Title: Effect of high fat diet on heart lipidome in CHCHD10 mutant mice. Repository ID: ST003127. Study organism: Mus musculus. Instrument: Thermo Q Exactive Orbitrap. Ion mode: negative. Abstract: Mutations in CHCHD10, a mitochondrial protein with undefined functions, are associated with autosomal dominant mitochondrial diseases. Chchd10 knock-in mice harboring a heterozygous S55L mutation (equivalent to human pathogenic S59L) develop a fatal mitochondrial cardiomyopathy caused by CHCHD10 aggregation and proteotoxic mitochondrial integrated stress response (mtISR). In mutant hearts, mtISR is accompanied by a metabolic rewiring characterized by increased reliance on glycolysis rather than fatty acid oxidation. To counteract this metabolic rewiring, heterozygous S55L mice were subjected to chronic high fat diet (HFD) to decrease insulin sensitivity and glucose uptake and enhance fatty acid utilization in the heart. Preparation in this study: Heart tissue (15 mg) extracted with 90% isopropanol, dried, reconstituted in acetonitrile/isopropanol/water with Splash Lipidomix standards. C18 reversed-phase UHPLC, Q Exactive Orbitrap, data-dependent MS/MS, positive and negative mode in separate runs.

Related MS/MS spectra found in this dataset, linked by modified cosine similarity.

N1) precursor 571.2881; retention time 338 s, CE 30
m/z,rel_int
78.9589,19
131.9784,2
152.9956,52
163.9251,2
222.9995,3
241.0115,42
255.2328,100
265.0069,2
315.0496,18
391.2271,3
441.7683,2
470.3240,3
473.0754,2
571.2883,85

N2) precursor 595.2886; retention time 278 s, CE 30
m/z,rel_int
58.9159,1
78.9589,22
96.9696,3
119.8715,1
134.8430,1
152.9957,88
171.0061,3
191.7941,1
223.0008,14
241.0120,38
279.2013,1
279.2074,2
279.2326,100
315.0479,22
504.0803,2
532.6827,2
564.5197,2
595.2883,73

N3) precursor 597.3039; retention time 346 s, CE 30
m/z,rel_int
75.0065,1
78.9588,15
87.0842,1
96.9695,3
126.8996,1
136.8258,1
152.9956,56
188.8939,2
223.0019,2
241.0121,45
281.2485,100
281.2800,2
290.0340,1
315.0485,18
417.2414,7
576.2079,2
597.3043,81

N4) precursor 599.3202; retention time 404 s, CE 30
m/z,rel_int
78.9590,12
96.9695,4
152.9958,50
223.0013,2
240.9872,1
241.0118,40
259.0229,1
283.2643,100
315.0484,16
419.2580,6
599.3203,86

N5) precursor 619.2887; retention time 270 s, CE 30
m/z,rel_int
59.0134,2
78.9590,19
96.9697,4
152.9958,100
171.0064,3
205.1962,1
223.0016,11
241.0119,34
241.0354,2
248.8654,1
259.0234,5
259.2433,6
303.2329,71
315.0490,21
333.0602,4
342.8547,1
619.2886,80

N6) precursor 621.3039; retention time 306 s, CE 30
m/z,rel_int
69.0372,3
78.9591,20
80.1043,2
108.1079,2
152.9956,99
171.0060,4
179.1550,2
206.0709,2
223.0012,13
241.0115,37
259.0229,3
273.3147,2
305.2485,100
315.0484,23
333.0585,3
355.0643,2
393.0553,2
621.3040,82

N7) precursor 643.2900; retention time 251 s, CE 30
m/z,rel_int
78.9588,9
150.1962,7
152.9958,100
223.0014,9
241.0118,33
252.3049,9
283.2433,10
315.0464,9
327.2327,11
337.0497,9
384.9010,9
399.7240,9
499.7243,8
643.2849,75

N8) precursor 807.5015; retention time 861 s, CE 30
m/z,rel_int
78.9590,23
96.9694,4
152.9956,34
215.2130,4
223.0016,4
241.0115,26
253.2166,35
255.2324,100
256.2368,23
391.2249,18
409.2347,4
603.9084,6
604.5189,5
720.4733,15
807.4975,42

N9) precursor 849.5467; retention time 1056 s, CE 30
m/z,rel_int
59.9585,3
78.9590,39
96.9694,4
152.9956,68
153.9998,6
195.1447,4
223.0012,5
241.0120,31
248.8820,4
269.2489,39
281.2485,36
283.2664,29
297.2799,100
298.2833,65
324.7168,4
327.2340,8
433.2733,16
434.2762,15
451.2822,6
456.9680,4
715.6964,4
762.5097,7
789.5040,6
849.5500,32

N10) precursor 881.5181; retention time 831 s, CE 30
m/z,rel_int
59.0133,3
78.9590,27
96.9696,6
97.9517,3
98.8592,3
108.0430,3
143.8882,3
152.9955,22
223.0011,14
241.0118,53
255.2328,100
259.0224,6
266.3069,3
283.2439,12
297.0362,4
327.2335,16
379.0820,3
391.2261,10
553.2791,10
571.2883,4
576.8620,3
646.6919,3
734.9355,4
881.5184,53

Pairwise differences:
N3 to N4: +2.0163, +H2
N1 to N4: +28.0320, +C2H4
N2 to N4: +4.0316, +H4
N1 to N10: +310.2300, +C22H30O
N1 to N8: +236.2134, +C16H28O
N2 to N6: +26.0153, +C2H2
N2 to N5: +24.0001, +C2
N8 to N9: +42.0452, +C3H6
N5 to N7: +24.0013, +C2

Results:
N4: [M-H]- of LPI 18:0, C27H53O12P (rule-based lipid annotation). Branching and the place of the chain on the backbone are not determined.
N3: lysophosphatidylinositol; LPI 18:1; C27H51O12P; [M-H]-. The chain is known only by its carbons and double bonds.
N1: Fragments are those of a lysophosphatidylinositol. Mass fits LPI 16:0, C25H49O12P, as [M-H]-. The spectrum gives chain length, not branching or attachment site.
N2: Lipid: LPI 18:2 (C27H49O12P, [M-H]-).
N10: Lipid: PI 16:0_22:6 (C47H79O13P, [M-H]-). Double-bond positions are not determined.
N8: phosphatidylinositol; PI 16:0_16:1; C41H77O13P; [M-H]-. Double-bond positions are not determined.
N6: [M-H]- of LPI 20:3, C29H51O12P (rule-based lipid annotation).
N5: LPI 20:4, C29H49O12P, [M-H]-; lysophosphatidylinositol by its class-specific fragments. The chain is known only by its carbons and double bonds.
N9: [M-H]- of PI 17:0_18:1, C44H83O13P (rule-based lipid annotation). Chain lengths come from the fragments; sn-positions and double-bond positions are open.
N7: LPI 22:6, C31H49O12P, [M-H]-; lysophosphatidylinositol by its class-specific fragments. The chain is known only by its carbons and double bonds.
